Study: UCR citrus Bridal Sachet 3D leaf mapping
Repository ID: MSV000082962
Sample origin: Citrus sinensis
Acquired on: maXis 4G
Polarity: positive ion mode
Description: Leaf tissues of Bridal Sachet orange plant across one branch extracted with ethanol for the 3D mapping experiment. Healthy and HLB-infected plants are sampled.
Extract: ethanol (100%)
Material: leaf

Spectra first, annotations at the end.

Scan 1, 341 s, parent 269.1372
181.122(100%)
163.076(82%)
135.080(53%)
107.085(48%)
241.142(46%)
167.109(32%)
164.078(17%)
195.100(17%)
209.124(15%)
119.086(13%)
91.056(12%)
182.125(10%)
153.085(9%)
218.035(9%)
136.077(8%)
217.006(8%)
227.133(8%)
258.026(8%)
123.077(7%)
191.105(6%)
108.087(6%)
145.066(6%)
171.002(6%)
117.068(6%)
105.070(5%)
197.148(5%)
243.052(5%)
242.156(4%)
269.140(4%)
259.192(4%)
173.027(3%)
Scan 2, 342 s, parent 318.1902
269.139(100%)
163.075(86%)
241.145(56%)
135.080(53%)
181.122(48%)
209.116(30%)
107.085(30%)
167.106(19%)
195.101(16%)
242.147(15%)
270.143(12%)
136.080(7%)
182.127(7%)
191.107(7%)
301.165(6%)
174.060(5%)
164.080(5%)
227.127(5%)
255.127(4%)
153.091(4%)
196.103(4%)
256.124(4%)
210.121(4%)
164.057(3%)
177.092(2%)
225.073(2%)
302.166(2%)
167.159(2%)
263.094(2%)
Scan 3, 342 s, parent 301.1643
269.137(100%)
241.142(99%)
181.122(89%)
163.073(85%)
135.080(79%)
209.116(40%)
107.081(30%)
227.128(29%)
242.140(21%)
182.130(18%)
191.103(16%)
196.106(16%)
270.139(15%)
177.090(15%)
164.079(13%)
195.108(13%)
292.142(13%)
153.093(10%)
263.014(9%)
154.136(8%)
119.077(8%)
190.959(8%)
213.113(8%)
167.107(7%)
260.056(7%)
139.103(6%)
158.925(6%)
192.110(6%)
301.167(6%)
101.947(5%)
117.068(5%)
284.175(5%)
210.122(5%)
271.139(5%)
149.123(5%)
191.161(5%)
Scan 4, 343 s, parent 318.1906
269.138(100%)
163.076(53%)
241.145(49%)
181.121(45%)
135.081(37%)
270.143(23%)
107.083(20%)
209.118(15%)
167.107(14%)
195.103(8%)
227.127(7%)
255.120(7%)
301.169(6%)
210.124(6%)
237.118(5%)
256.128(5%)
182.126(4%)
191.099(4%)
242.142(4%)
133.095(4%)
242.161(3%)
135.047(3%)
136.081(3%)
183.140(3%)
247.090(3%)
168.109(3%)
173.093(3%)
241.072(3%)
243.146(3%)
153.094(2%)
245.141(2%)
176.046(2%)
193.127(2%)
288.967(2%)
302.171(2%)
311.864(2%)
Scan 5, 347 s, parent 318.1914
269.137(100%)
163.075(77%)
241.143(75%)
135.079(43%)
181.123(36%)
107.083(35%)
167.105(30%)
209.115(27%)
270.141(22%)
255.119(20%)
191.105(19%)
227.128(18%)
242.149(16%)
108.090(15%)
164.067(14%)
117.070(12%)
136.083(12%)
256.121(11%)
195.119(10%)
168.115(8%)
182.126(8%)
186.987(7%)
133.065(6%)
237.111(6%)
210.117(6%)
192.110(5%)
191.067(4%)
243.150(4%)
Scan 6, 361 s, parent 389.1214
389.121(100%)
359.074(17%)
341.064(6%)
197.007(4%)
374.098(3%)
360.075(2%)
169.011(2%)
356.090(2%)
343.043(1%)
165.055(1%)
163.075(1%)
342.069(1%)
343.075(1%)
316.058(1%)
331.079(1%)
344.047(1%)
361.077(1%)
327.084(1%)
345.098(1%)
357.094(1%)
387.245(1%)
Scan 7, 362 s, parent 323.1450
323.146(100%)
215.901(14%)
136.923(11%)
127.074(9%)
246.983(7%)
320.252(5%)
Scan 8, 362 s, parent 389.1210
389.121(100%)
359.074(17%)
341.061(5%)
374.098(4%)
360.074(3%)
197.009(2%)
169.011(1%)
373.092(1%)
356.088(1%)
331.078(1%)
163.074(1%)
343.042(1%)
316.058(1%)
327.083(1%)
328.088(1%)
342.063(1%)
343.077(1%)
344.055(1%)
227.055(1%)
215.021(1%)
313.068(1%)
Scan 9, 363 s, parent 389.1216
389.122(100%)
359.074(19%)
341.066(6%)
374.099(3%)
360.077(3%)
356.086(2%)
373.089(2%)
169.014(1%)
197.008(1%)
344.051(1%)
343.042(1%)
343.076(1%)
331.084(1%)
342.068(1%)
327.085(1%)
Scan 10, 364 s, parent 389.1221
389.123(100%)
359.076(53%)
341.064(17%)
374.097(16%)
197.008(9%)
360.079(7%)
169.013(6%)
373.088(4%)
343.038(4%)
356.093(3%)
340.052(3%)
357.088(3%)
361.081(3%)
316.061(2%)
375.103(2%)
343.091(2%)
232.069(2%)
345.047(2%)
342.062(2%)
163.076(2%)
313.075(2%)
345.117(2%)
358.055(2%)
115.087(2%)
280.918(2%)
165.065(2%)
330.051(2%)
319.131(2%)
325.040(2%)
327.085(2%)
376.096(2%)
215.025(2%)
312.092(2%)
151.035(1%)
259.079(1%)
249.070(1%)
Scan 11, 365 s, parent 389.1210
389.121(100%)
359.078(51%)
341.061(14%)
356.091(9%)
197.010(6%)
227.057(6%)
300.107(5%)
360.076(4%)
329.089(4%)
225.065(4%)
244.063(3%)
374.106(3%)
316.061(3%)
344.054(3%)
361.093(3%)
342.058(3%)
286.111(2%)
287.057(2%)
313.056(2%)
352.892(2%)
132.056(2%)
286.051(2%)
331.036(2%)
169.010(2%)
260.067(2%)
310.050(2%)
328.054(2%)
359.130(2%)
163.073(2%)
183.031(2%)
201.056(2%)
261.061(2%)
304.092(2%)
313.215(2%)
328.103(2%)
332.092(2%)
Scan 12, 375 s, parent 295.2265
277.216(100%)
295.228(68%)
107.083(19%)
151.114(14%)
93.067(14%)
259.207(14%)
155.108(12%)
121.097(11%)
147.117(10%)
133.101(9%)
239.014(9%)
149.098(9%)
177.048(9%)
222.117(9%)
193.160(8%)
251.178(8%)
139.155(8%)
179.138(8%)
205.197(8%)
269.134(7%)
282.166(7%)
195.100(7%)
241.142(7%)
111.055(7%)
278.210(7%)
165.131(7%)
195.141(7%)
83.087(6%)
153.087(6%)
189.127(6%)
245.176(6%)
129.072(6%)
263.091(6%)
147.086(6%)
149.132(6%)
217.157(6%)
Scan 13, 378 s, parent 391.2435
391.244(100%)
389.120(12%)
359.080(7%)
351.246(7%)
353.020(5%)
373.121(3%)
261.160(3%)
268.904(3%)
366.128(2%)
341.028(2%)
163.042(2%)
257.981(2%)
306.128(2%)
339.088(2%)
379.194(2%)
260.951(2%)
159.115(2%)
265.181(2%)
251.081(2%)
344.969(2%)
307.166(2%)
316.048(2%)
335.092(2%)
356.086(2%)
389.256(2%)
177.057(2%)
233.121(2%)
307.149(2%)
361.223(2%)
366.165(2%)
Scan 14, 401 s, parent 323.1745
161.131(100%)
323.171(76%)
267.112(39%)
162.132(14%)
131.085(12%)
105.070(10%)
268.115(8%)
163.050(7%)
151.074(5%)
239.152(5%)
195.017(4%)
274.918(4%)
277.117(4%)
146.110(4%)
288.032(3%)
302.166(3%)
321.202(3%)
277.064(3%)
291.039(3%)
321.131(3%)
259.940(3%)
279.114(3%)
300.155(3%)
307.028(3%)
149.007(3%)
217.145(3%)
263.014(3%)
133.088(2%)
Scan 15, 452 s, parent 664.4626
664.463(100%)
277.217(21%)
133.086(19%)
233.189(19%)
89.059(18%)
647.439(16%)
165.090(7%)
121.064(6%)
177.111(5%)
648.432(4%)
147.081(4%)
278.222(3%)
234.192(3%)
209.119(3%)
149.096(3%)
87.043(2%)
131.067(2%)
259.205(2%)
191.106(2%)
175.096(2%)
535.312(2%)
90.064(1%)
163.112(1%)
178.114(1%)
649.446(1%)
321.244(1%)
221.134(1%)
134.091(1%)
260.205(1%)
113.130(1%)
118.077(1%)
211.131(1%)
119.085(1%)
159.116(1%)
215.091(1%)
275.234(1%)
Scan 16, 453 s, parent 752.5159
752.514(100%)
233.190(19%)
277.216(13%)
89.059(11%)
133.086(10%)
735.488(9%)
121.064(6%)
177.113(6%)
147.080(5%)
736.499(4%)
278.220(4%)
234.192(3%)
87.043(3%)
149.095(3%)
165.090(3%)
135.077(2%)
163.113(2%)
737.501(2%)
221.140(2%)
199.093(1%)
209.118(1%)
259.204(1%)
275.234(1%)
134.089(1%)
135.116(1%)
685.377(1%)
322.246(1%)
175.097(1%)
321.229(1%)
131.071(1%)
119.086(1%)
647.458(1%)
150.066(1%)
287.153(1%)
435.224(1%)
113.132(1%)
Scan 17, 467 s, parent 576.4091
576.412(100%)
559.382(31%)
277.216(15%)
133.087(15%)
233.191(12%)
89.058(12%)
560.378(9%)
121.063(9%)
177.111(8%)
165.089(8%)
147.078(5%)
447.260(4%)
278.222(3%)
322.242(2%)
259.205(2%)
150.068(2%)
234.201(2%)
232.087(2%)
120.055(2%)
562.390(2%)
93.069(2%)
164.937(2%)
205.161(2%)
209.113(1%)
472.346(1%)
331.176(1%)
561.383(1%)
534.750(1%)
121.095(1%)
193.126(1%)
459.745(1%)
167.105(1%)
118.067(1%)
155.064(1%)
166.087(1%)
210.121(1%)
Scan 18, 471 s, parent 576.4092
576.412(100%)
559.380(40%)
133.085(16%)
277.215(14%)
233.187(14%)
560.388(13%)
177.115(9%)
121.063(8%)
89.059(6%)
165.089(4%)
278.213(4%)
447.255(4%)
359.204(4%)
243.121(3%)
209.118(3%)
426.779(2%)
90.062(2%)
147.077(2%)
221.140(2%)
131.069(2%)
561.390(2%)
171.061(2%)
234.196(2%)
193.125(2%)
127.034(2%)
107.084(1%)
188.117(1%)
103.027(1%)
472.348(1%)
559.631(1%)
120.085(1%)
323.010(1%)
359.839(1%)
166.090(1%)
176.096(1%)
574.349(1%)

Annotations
1 (269.1372): The ion is C14H21O5+.
Fragment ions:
- 269.140 = C14H21O5+ precursor
- 241.142 = C13H21O4+
- 195.100 = C11H15O3+
- 191.105 = C12H15O2+
- 181.122 = C11H17O2+
- 163.076 = C10H11O2+
- 145.066 = C10H9O+
- 135.080 = C9H11O+
- 119.086 = C9H11+
- 117.068 = C9H9+
- 107.085 = C8H11+
- 105.070 = C8H9+
2 (318.1902): C15H28NO6+; most likely C15H24O6 as [M+NH4]+. No structure assigned.
Fragment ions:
- 301.165 = C15H25O6+
- 269.139 = C14H21O5+
- 241.145 = C13H21O4+
- 227.127 = C12H19O4+
- 209.116 = C12H17O3+
- 191.107 = C12H15O2+
- 181.122 = C11H17O2+
- 167.106 = C10H15O2+
- 163.075 = C10H11O2+
- 153.091 = C9H13O2+
- 135.080 = C9H11O+
- 107.085 = C8H11+
3 (301.1643): C15H25O6+; most likely C15H24O6 as [M+H]+. No structure assigned. Confidence 0.95.
Fragment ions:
- 269.137 = C14H21O5+
- 241.142 = C13H21O4+
- 227.128 = C12H19O4+
- 213.113 = C11H17O4+
- 209.116 = C12H17O3+
- 181.122 = C11H17O2+
- 167.107 = C10H15O2+
- 135.080 = C9H11O+
4 (318.1906): C15H28NO6+; most likely C15H24O6 as [M+NH4]+. No structure assigned. Confidence 0.94.
Fragment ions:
- 269.138 = C14H21O5+
- 255.120 = C13H19O5+
- 241.145 = C13H21O4+
- 227.127 = C12H19O4+
- 209.118 = C12H17O3+
- 181.121 = C11H17O2+
- 167.107 = C10H15O2+
- 163.076 = C10H11O2+
- 135.081 = C9H11O+
5 (318.1914): C15H28NO6+; most likely C15H24O6 as [M+NH4]+. No structure assigned. Confidence 0.94.
Fragment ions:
- 269.137 = C14H21O5+
- 241.143 = C13H21O4+
- 237.111 = C13H17O4+
- 227.128 = C12H19O4+
- 209.115 = C12H17O3+
- 191.105 = C12H15O2+
- 181.123 = C11H17O2+
- 167.105 = C10H15O2+
- 163.075 = C10H11O2+
- 135.079 = C9H11O+
- 133.065 = C9H9O+
- 117.070 = C9H9+
6 (389.1214): Level 2: 5-Demethylnobiletin | C20H20O8 | [M+H]+ | COc1ccc(-c2cc(=O)c3c(O)c(OC)c(OC)c(OC)c3o2)cc1OC.
Fragment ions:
- 389.121 = C20H21O8+ precursor
- 359.074 = C18H15O8+
- 345.098 = C18H17O7+
- 341.064 = C18H13O7+
- 331.079 = C17H15O7+
- 327.084 = C18H15O6+
- 197.007 = C8H5O6+
- 165.055 = C9H9O3+
- 163.075 = C10H11O2+
7 (323.1450): Unknown.
8 (389.1210): Neutral formula C20H20O8 ([M+H]+); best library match 5-Demethylnobiletin, SMILES COc1ccc(-c2cc(=O)c3c(O)c(OC)c(OC)c(OC)c3o2)cc1OC.
Fragment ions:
- 389.121 = C20H21O8+ precursor
- 373.092 = C19H17O8+
- 359.074 = C18H15O8+
- 343.077 = C18H15O7+
- 341.061 = C18H13O7+
- 331.078 = C17H15O7+
- 327.083 = C18H15O6+
- 313.068 = C17H13O6+
- 227.055 = C10H11O6+
- 197.009 = C8H5O6+
- 163.074 = C10H11O2+
9 (389.1216): Level 2: 5-Demethylnobiletin | C20H20O8 | [M+H]+ | c1(-c2ccc(OC)c(OC)c2)cc(=O)c2c(O)c(OC)c(OC)c(OC)c2o1.
Fragment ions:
- 389.122 = C20H21O8+ precursor
- 373.089 = C19H17O8+
- 359.074 = C18H15O8+
- 341.066 = C18H13O7+
- 327.085 = C18H15O6+
- 197.008 = C8H5O6+
10 (389.1221): Formula C20H20O8, ion [M+H]+. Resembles 5-Demethylnobiletin (COc1ccc(-c2cc(=O)c3c(O)c(OC)c(OC)c(OC)c3o2)cc1OC) but not peak for peak; possibly an isomer.
Fragment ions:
- 389.123 = C20H21O8+ precursor
- 373.088 = C19H17O8+
- 359.076 = C18H15O8+
- 341.064 = C18H13O7+
- 327.085 = C18H15O6+
- 197.008 = C8H5O6+
- 169.013 = C7H5O5+
- 163.076 = C10H11O2+
11 (389.1210): C20H21O8+; most likely C20H20O8 as [M+H]+. No structure assigned.
Fragment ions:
- 389.121 = C20H21O8+ precursor
- 361.093 = C18H17O8+
- 359.078 = C18H15O8+
- 341.061 = C18H13O7+
12 (295.2265): The ion is C18H31O3+. Class: Fatty Acyls.
Fragment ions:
- 295.228 = C18H31O3+ precursor
- 277.216 = C18H29O2+
- 259.207 = C18H27O+
- 217.157 = C15H21O+
- 195.100 = C11H15O3+
- 193.160 = C13H21O+
- 149.132 = C11H17+
- 147.117 = C11H15+
- 133.101 = C10H13+
13 (391.2435): Unknown.
14 (323.1745): C20H23N2O2+; most likely C20H22N2O2 as [M+H]+. No structure assigned.
Structure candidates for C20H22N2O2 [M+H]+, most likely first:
- 4-[2-(4-tert-butylphenyl)ethoxy]-1H-quinazolin-2-one, CC(C)(C)c1ccc(CCOc2nc(=O)[nH]c3ccccc23)cc1 (10%)
- CC(C)(C)c1ccc(CCOc2ncnc3cc(O)ccc23)cc1 (in silico) (5%)
- CC(C)(C)c1ccc(CCn2c(=O)[nH]c3ccccc3c2=O)cc1 (in silico) (3%)
- something else (82%)
Fragment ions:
- 323.171 = C20H23N2O2+ precursor
- 267.112 = C16H15N2O2+
- 239.152 = C16H19N2+
- 163.050 = C8H7N2O2+
- 161.131 = C12H17+
- 151.074 = C9H11O2+
- 131.085 = C10H11+
- 105.070 = C8H9+
15 (664.4626): The ion is C34H66NO11+.
Fragment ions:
- 664.463 = C34H66NO11+ precursor
- 648.432 = C33H62NO11+
- 647.439 = C34H63O11+
- 535.312 = C26H47O11+
- 277.217 = C18H29O2+
- 259.205 = C18H27O+
- 233.189 = C16H25O+
- 211.131 = C12H19O3+
- 191.106 = C12H15O2+
- 177.111 = C8H17O4+
- 175.096 = C8H15O4+
- 165.090 = C10H13O2+
- 163.112 = C11H15O+
- 149.096 = C10H13O+
- 147.081 = C10H11O+
- 133.086 = C6H13O3+
- 121.064 = C8H9O+
- 89.059 = C4H9O2+
- 87.043 = C4H7O2+
16 (752.5159): The ion is C38H74NO13+. Confidence 0.99.
Fragment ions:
- 752.514 = C38H74NO13+ precursor
- 735.488 = C38H71O13+
- 435.224 = C20H35O10+
- 277.216 = C18H29O2+
- 275.234 = C19H31O+
- 259.204 = C18H27O+
- 233.190 = C16H25O+
- 209.118 = C12H17O3+
- 175.097 = C8H15O4+
- 165.090 = C10H13O2+
- 163.113 = C11H15O+
- 149.095 = C10H13O+
- 147.080 = C10H11O+
- 135.116 = C10H15+
- 133.086 = C6H13O3+
- 131.071 = C6H11O3+
- 121.064 = C8H9O+
- 119.086 = C9H11+
- 113.132 = C8H17+
- 89.059 = C4H9O2+
- 87.043 = C4H7O2+
17 (576.4091): The ion is C30H58NO9+. Class: Benzene and substituted derivatives.
Fragment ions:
- 576.412 = C30H58NO9+ precursor
- 562.390 = C29H56NO9+
- 560.378 = C29H54NO9+
- 559.382 = C30H55O9+
- 447.260 = C22H39O9+
- 331.176 = C16H27O7+
- 277.216 = C18H29O2+
- 259.205 = C18H27O+
- 233.191 = C16H25O+
- 177.111 = C8H17O4+
- 167.105 = C10H15O2+
- 165.089 = C10H13O2+
- 147.078 = C10H11O+
- 133.087 = C6H13O3+
- 121.063 = C8H9O+
- 93.069 = C7H9+
18 (576.4092): The ion is C30H58NO9+.
Fragment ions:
- 576.412 = C30H58NO9+ precursor
- 559.380 = C30H55O9+
- 447.255 = C22H39O9+
- 359.204 = C18H31O7+
- 277.215 = C18H29O2+
- 243.121 = C12H19O5+
- 233.187 = C16H25O+
- 209.118 = C12H17O3+
- 165.089 = C10H13O2+
- 133.085 = C6H13O3+
- 131.069 = C6H11O3+
- 121.063 = C8H9O+
- 89.059 = C4H9O2+
